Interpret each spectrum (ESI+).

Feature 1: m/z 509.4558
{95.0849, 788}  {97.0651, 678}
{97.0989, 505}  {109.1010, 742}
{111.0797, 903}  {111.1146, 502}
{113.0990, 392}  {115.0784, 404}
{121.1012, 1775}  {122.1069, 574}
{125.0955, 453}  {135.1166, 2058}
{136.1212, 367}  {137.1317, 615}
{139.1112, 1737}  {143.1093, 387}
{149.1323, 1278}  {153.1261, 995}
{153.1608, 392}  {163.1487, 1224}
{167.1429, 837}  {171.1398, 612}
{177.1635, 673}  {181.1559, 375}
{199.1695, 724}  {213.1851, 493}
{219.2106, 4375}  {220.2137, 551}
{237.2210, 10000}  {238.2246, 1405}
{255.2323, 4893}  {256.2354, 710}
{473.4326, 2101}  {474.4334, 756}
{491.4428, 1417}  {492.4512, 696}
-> Composition C32H61O4+; not identified further. It comes off at 469 s.
Annotated peaks: 491.4428: C32H59O3+ (H2O lost) | 473.4326: C32H57O2+ (2 H2O lost) | 255.2323: C16H31O2+ | 237.2210: C16H29O+ | 219.2106: C16H27+ | 213.1851: C13H25O2+ | 199.1695: C12H23O2+ | 177.1635: C13H21+ | 167.1429: C11H19O+ | 163.1487: C12H19+ | 149.1323: C11H17+ | 139.1112: C9H15O+ | 137.1317: C10H17+ | 135.1166: C10H15+ | 125.0955: C8H13O+ | 121.1012: C9H13+ | 111.0797: C7H11O+ | 109.1010: C8H13+ | 97.0651: C6H9O+ | 95.0849: C7H11+

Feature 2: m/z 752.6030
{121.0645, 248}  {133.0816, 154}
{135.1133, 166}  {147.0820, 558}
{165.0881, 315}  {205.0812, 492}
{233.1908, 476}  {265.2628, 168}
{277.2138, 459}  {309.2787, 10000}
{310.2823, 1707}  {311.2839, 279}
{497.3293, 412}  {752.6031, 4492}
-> Likely formula C44H78O8 ([M+NH4]+, ion C44H82NO8+). It comes off at 741 s.
Annotated peaks: 752.6031: precursor | 309.2787: C20H37O2+ | 233.1908: C16H25O+
Ranked candidates for C44H78O8 [M+NH4]+: CCCCCCCCC=CCCCCCCCC(=O)OCCOCCOCCOCCOCCOCCOc1ccc(CCCCCCCC)cc1 (in silico) (0.20) | not listed (0.80)

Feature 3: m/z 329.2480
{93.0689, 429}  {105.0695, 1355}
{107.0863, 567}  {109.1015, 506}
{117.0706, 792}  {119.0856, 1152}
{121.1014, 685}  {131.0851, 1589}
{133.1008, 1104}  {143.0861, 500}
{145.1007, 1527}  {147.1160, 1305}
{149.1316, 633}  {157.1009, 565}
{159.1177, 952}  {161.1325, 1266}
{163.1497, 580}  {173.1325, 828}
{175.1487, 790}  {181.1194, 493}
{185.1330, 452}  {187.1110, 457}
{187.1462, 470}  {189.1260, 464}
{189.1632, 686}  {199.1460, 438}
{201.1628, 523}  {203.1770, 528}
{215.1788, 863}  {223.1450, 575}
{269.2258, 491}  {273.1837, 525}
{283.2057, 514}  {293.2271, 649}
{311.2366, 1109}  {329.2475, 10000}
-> Level 3: C22H32O2 | [M+H]+ | FA 22:6 or isomer. It comes off at 474 s.
Annotated peaks: 329.2475: precursor | 311.2366: C22H31O+ (H2O lost) | 293.2271: C22H29+ (2 H2O lost) | 269.2258: C20H29+ (C2H4O2 lost) | 215.1788: C16H23+ | 201.1628: C15H21+ | 189.1632: C14H21+ | 185.1330: C14H17+ | 175.1487: C13H19+ | 173.1325: C13H17+ | 161.1325: C12H17+ | 159.1177: C12H15+ | 157.1009: C12H13+ | 149.1316: C11H17+ | 147.1160: C11H15+ | 145.1007: C11H13+ | 143.0861: C11H11+ | 133.1008: C10H13+ | 131.0851: C10H11+ | 121.1014: C9H13+ | 119.0856: C9H11+ | 117.0706: C9H9+ | 109.1015: C8H13+ | 107.0863: C8H11+ | 105.0695: C8H9+ | 93.0689: C7H9+

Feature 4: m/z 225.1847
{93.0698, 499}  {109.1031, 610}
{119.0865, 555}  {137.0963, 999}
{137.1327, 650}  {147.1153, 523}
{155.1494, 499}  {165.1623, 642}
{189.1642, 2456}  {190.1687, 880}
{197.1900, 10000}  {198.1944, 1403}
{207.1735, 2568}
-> Composition C14H25O2+; not identified further. It comes off at 276 s.
Annotated peaks: 207.1735: C14H23O+ (H2O lost) | 197.1900: C13H25O+ (CO lost) | 189.1642: C14H21+ (2 H2O lost) | 137.1327: C10H17+ (C4H8O2 lost) | 137.0963: C9H13O+ (C5H12O lost) | 119.0865: C9H11+ | 93.0698: C7H9+

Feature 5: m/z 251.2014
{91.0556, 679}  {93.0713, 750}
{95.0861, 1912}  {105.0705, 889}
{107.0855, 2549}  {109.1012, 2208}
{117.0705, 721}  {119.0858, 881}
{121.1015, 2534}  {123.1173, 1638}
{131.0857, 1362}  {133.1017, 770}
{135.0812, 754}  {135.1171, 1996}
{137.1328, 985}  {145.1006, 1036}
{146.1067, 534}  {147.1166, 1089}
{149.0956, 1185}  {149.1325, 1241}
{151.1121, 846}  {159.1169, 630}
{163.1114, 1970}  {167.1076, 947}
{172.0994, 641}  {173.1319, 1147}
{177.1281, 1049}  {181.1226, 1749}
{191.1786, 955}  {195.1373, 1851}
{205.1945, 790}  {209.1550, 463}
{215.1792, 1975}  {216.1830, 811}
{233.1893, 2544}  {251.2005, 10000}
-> Likely formula C16H26O2 ([M+H]+, ion C16H27O2+). It comes off at 383 s.
Annotated peaks: 251.2005: precursor | 233.1893: C16H25O+ (H2O lost) | 215.1792: C16H23+ (2 H2O lost) | 205.1945: C15H25+ (CH2O2 lost) | 195.1373: C12H19O2+ (C4H8 lost) | 191.1786: C14H23+ (C2H4O2 lost) | 181.1226: C11H17O2+ (C5H10 lost) | 177.1281: C12H17O+ (C4H10O lost) | 173.1319: C13H17+ (C3H10O2 lost) | 167.1076: C10H15O2+ (C6H12 lost) | 163.1114: C11H15O+ (C5H12O lost) | 151.1121: C10H15O+ | 149.1325: C11H17+ | 149.0956: C10H13O+ | 147.1166: C11H15+ | 137.1328: C10H17+ | 135.1171: C10H15+ | 135.0812: C9H11O+ | 133.1017: C10H13+ | 131.0857: C10H11+ | 123.1173: C9H15+ | 121.1015: C9H13+ | 119.0858: C9H11+ | 117.0705: C9H9+ | 109.1012: C8H13+ | 107.0855: C8H11+ | 105.0705: C8H9+ | 95.0861: C7H11+

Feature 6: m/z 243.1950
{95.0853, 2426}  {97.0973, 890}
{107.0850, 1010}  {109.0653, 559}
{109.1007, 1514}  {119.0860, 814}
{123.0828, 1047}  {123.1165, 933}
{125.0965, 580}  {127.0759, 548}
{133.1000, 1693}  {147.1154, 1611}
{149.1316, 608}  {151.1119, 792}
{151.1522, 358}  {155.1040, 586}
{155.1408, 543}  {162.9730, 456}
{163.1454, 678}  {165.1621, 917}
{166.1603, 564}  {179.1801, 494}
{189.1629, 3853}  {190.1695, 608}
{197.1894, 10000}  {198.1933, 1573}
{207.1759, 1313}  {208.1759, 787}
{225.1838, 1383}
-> Likely formula C14H26O3 ([M+H]+, ion C14H27O3+). It comes off at 277 s.
Annotated peaks: 225.1838: C14H25O2+ (H2O lost) | 197.1894: C13H25O+ (CH2O2 lost) | 189.1629: C14H21+ (3 H2O lost) | 179.1801: C13H23+ (CH2O2 + H2O lost) | 149.1316: C11H17+ (C3H10O3 lost) | 133.1000: C10H13+ | 127.0759: C7H11O2+ | 125.0965: C8H13O+ | 123.1165: C9H15+ | 119.0860: C9H11+ | 109.1007: C8H13+ | 109.0653: C7H9O+ | 107.0850: C8H11+ | 95.0853: C7H11+
Ranked candidates for C14H26O3 [M+H]+: 5-oxotetradecanoic acid, CCCCCCCCCC(=O)CCCC(=O)O (0.28) | 6-Ketomyristic acid, CCCCCCCCC(=O)CCCCC(=O)O (0.03) | not listed (0.69)

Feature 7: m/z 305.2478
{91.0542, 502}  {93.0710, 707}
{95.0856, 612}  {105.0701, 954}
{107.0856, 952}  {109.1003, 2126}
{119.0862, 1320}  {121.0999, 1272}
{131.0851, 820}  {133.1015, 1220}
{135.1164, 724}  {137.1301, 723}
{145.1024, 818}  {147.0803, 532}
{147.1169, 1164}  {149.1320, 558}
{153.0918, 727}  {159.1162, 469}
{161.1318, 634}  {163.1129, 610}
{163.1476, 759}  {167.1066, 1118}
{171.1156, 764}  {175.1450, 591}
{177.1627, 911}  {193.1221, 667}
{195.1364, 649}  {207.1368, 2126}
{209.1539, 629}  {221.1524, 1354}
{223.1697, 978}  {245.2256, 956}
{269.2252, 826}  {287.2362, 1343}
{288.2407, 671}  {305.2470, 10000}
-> Level 3: C20H32O2 | [M+H]+ | FA 20:4 or isomer. It comes off at 507 s.
Annotated peaks: 305.2470: precursor | 287.2362: C20H31O+ (H2O lost) | 269.2252: C20H29+ (2 H2O lost) | 245.2256: C18H29+ (C2H4O2 lost) | 223.1697: C14H23O2+ (C6H10 lost) | 221.1524: C14H21O2+ (C6H12 lost) | 207.1368: C13H19O2+ (C7H14 lost) | 193.1221: C12H17O2+ | 177.1627: C13H21+ | 167.1066: C10H15O2+ | 163.1476: C12H19+ | 161.1318: C12H17+ | 153.0918: C9H13O2+ | 149.1320: C11H17+ | 147.1169: C11H15+ | 135.1164: C10H15+ | 133.1015: C10H13+ | 131.0851: C10H11+ | 119.0862: C9H11+ | 109.1003: C8H13+ | 107.0856: C8H11+ | 105.0701: C8H9+ | 95.0856: C7H11+

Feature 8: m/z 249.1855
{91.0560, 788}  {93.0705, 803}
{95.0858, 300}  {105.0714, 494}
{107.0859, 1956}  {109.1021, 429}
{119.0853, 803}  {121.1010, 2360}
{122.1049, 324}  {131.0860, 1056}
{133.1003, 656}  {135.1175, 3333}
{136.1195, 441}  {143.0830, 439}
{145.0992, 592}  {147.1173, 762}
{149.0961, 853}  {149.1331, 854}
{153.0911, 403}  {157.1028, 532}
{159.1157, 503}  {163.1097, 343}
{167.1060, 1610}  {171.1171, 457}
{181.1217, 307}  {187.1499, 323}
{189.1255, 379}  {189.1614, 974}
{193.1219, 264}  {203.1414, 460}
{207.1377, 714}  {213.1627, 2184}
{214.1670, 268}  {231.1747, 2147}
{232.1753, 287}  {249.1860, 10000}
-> Composition C16H25O2+; not identified further. It comes off at 344 s.
Annotated peaks: 249.1860: precursor | 231.1747: C16H23O+ (H2O lost) | 213.1627: C16H21+ (2 H2O lost) | 207.1377: C13H19O2+ (C3H6 lost) | 193.1219: C12H17O2+ (C4H8 lost) | 181.1217: C11H17O2+ (C5H8 lost) | 171.1171: C13H15+ (C3H10O2 lost) | 167.1060: C10H15O2+ (C6H10 lost) | 159.1157: C12H15+ (C4H10O2 lost) | 153.0911: C9H13O2+ (C7H12 lost) | 149.1331: C11H17+ | 149.0961: C10H13O+ | 147.1173: C11H15+ | 135.1175: C10H15+ | 133.1003: C10H13+ | 131.0860: C10H11+ | 121.1010: C9H13+ | 119.0853: C9H11+ | 109.1021: C8H13+ | 107.0859: C8H11+ | 95.0858: C7H11+ | 93.0705: C7H9+

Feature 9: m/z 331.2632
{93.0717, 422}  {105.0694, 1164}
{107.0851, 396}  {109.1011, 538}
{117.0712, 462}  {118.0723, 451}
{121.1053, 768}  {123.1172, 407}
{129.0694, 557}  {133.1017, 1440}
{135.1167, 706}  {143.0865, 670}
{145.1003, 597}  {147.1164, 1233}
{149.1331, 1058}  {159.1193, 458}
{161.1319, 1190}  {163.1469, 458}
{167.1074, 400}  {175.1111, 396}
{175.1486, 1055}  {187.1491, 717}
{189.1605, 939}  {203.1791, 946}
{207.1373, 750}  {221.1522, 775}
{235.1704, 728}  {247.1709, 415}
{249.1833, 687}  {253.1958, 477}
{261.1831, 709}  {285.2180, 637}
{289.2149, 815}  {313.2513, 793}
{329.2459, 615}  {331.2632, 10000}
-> Composition C22H35O2+; not identified further. It comes off at 492 s.
Annotated peaks: 331.2632: precursor | 313.2513: C22H33O+ (H2O lost) | 289.2149: C19H29O2+ (C3H6 lost) | 261.1831: C17H25O2+ (C5H10 lost) | 253.1958: C19H25+ (C3H10O2 lost) | 249.1833: C16H25O2+ (C6H10 lost) | 235.1704: C15H23O2+ (C7H12 lost) | 221.1522: C14H21O2+ | 207.1373: C13H19O2+ | 203.1791: C15H23+ | 187.1491: C14H19+ | 175.1486: C13H19+ | 175.1111: C12H15O+ | 167.1074: C10H15O2+ | 163.1469: C12H19+ | 161.1319: C12H17+ | 149.1331: C11H17+ | 147.1164: C11H15+ | 145.1003: C11H13+ | 143.0865: C11H11+ | 135.1167: C10H15+ | 133.1017: C10H13+ | 129.0694: C10H9+ | 123.1172: C9H15+ | 109.1011: C8H13+ | 107.0851: C8H11+ | 105.0694: C8H9+

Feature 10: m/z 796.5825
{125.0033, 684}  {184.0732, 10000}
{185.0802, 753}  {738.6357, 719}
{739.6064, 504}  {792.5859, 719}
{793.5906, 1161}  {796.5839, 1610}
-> Composition C45H83NO8P+; not identified further. It comes off at 556 s.
Annotated peaks: 796.5839: precursor | 185.0802: C9H13O4+ | 184.0732: C5H15NO4P+

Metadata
Sample origin: Cyanobacteria
Acquired on: maXis
Data set: Cyanobacteria Plate 32 33 34
Repository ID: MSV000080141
